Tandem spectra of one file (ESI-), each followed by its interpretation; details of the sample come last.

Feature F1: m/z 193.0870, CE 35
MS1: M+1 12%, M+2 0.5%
102.9333/4
111.9137/1
130.9393/1
134.9060/1
177.0556/5 [C10H9O3- loss of CH4]
178.0633/7 [C10H10O3-•]
193.0868/100 [precursor]
What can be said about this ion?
Ion C11H13O3-, likely [M-H]- of C11H14O3; structure open. Estimated probability 0.97. Elutes at 554 s.

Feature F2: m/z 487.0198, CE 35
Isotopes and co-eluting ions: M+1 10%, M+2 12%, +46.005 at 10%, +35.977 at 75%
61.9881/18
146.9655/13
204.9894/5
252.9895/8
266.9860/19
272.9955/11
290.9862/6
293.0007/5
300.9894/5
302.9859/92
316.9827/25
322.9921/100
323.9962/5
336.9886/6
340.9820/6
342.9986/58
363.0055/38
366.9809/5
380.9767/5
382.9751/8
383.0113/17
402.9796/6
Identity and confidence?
Not annotated. Elutes at 560 s.

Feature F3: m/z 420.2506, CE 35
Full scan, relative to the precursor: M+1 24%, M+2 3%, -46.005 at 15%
374.2449/100 [C21H32N3O3- loss of CH2O2]
375.2480/9
What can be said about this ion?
Ion formula C22H34N3O5-; adduct and structure open. Class: Benzene and substituted derivatives. Estimated probability 0.96. Elutes at 567 s.

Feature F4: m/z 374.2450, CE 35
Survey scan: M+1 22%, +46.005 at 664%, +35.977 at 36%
101.0605/1 [C5H9O2-]
102.9566/1
232.1089/4 [C12H14N3O2- loss of C9H18O]
289.1796/2 [C16H23N3O2-•]
290.1874/2 [C16H24N3O2- loss of C5H8O]
316.1665/1 [C17H22N3O3- loss of C4H10]
358.2133/1 [C20H28N3O3- loss of CH4]
374.2447/100 [precursor]
What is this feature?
Ion formula C21H32N3O3-; adduct and structure open. Class: Benzene and substituted derivatives. Estimated probability 0.90. Elutes at 567 s.

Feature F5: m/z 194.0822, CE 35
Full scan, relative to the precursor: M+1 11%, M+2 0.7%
104.9286/1
110.8582/1
112.8417/1
130.9921/1
149.0604/3 [C9H9O2- loss of CH3NO]
164.0841/1
178.0506/2 [C9H8NO3- loss of CH4]
179.0585/8 [C9H9NO3-•]
194.0820/100 [precursor]
Annotation?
Ion C10H12NO3-, likely [M-H]- of C10H13NO3; structure open. Estimated probability 1.00. Elutes at 583 s.
Structure candidates for C10H13NO3 [M-H]-, most likely first: 2-tert-butyl-4-nitrophenol, CC(C)(C)c1cc([N+](=O)[O-])ccc1O, p=0.15; something else, p=0.85

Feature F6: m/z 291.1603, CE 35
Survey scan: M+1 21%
61.9878/3
116.9954/7
160.0889/12 [C11H12O-•]
162.1046/7
166.9923/11
186.9986/18
205.1596/11 [C14H21O- loss of C3H2O3]
217.1584/4
219.1751/13 [C15H23O- loss of C2O3]
235.1702/15 [C15H23O2- loss of C2O2]
263.1652/100 [C16H23O3- loss of CO]
264.1685/4
270.9822/4
291.1603/91 [precursor]
Which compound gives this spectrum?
Ion C17H23O4-, likely [M-H]- of C17H24O4; structure open. Estimated probability 0.98. Elutes at 587 s.
Structure candidates for C17H24O4 [M-H]-, most likely first: 3-(3,5-ditert-butyl-4-hydroxyphenyl)-2-oxopropanoic acid, CC(C)(C)c1cc(CC(=O)C(=O)O)cc(C(C)(C)C)c1O, p=0.15; something else, p=0.85

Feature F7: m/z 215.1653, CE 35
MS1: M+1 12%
50.0151/13
59.0136/100 [C2H3O2- loss of C10H20O]
61.9880/14
80.0949/11
98.1358/12
100.9333/27
Which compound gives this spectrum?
Ion formula C12H23O3-; adduct and structure open. Estimated probability 1.00. Elutes at 601 s.

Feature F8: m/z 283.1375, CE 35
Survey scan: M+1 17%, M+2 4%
82.9145/1
119.0500/2
122.1215/1
167.1025/1
182.9462/2
183.0119/51 [C8H7O3S- loss of C7H16]
184.0197/15 [C8H8O3S-•]
204.2600/1
283.1371/100 [precursor]
Which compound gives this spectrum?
Ion C15H23O3S-, likely [M-H]- of C15H24O3S; structure open. Estimated probability 0.87. Elutes at 607 s.

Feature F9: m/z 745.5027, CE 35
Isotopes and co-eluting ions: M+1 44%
78.9588/4 [O3P-]
152.9956/10 [C3H6O5P-]
171.0063/2
253.2172/100 [C16H29O2-]
254.2208/2
281.2486/44 [C18H33O2-]
282.2523/1
417.2414/2
491.2777/2
509.2878/2
745.5025/49 [precursor]
Which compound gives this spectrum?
Head-group and chain ions give phosphatidylglycerol (or its isomer BMP): PG 16:1_18:1, C40H75O10P, [M-H]-. Elutes at 608 s.

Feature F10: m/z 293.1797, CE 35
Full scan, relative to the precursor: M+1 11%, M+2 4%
79.9571/26
80.9647/8 [HO3S-]
89.0240/6 [C3H5O3-]
92.9953/4
96.9598/31 [HO4S- loss of C14H28]
122.8657/4
150.0192/4
180.9891/4
192.0754/4
220.1468/11
221.1549/23 [C14H21O2- loss of H8O2S]
236.1049/13
293.1792/100 [precursor]
What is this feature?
Ion C14H29O4S-, likely [M-H]- of C14H30O4S; structure open. Estimated probability 0.99. Elutes at 609 s.
Structure candidates for C14H30O4S [M-H]-, most likely first: Myristyl sulfate, CCCCCCCCCCCCCCOS(=O)(=O)O, p=0.30; sodium-tetradecyl-sulfate, CCCCC(CC)CCC(CC(C)C)OS(=O)(=O)O, p=0.03; something else, p=0.67

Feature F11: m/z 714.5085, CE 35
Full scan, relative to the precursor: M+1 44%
78.9588/2
140.0116/4
196.0379/2
253.2174/100 [C16H29O2-]
254.2207/2
281.2487/40 [C18H33O2-]
478.2939/3
714.5079/24 [precursor]
Annotation?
Head-group and chain ions give phosphatidylethanolamine: PE 16:1_18:1, C39H74NO8P, [M-H]-. Elutes at 611 s.

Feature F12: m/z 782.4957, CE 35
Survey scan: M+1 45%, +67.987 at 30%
78.9587/2
140.0115/4
196.0380/2
253.2172/100 [C16H29O2-]
254.2210/1
281.2485/39 [C18H33O2-]
478.2933/2
714.5078/42 [C39H73NO8P- loss of CHNaO2]
715.5124/1
782.4951/3 [precursor]
Best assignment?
Lipid PE 34:2 (C39H74NO8P, [M-H+HCOONa]-); chains and positions are not fixed. This ion alone may not settle the call. Estimated probability 0.90. Elutes at 613 s.

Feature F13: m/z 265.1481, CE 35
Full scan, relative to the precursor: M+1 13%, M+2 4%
79.9571/2
96.9599/100 [HO4S- loss of C12H24]
265.1479/71 [precursor]
Which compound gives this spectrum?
Dodecyl sulfate, CCCCCCCCCCCCOS(=O)(=O)O or a close isomer (C12H26O4S, [M-H]-). Estimated probability 0.91. Elutes at 615 s.
Structure candidates for C12H26O4S [M-H]-, most likely first: Dodecyl sulfate, CCCCCCCCCCCCOS(=O)(=O)O, p=0.91; something else, p=0.09

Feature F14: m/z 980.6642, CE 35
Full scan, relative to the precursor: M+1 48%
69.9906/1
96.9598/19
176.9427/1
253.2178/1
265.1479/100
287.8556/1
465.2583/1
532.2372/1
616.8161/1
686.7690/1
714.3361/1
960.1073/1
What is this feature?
Unassigned. Elutes at 621 s.

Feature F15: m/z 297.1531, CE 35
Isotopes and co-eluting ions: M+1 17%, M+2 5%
79.9571/1
119.0500/1
170.0041/2
183.0120/59 [C8H7O3S- loss of C8H18]
184.0208/2
197.0276/1
198.0356/1
225.0591/1
239.0747/1
297.1530/100 [precursor]
What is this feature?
Ion formula C16H25O3S-; adduct and structure open. Class: Benzene and substituted derivatives. Estimated probability 1.00. Elutes at 622 s.

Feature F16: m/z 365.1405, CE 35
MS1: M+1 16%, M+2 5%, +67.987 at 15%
183.0119/19 [C8H7O3S- loss of C9H19NaO2]
297.1529/100 [C16H25O3S- loss of CHNaO2]
298.1561/6
What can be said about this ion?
Ion C17H26NaO5S-, likely [M-H+HCOONa]- of C16H26O3S; structure open. This ion alone may not settle the call. Estimated probability 0.93. Elutes at 623 s.

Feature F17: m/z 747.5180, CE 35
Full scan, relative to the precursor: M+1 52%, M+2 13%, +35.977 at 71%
61.9880/2
78.9588/5 [O3P-]
96.9691/1
149.9811/1
152.9956/15 [C3H6O5P-]
171.0060/5 [C3H8O6P-]
227.0324/2
253.2172/54 [C16H29O2-]
254.2207/31
255.2339/41
256.2359/2
281.2485/100 [C18H33O2-]
282.2520/15
283.2538/4
283.2656/3
297.1530/13
391.2245/2
430.3109/1
483.2736/3
491.2775/1
510.2897/2
747.5153/93 [precursor]
Identity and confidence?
phosphatidylglycerol (or its isomer BMP); PG 16:0_18:1; C40H77O10P; [M-H]-. Elutes at 632 s.

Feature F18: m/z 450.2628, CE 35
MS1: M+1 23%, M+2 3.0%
78.9588/2
140.0116/1
214.0485/2
253.2172/100 [C16H29O2- loss of C5H12NO5P]
254.2206/7
450.2624/9 [precursor]
Identity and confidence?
[M-H]- of LPE 16:1, C21H42NO7P (rule-based lipid annotation). Elutes at 632 s.

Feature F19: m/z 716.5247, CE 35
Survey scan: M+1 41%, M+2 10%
78.9588/5 [O3P-]
140.0116/5 [C2H7NO4P-]
196.0379/4
253.2172/50 [C16H29O2-]
254.2206/18
255.2332/69 [C16H31O2-]
256.2361/1
281.2485/100 [C18H33O2-]
282.2519/9
283.2654/11
452.2774/2
478.2933/2
480.3065/1
716.5218/43 [precursor]
What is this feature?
PE 16:0_18:1, C39H76NO8P, [M-H]-; phosphatidylethanolamine by its class-specific fragments. Chain lengths come from the fragments; sn-positions and double-bond positions are open. Elutes at 633 s.

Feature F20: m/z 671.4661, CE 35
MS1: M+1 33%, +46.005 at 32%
58.9931/2
78.9588/24 [O3P-]
86.0775/3
96.9692/4
128.0896/3
152.9955/45 [C3H6O5P-]
253.2171/37 [C16H29O2-]
281.2485/100 [C18H33O2-]
282.2517/4
317.9341/3
372.7428/3
376.3648/3
389.2100/10 [C19H34O6P-]
417.2408/29 [C21H38O6P-]
435.2522/8 [C21H40O7P-]
567.9722/3
671.4655/28 [precursor]
What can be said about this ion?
Level 3: PA 16:1_18:1 | C37H69O8P | [M-H]-. Elutes at 638 s.

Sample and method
Organism: Vibrio cholerae
Instrument: Thermo Fusion Orbitrap
Sample: material: bacterial cells; method: rp neg; genotype: wild type; strain: N16961 background; sample source: Bacterial origin
Project: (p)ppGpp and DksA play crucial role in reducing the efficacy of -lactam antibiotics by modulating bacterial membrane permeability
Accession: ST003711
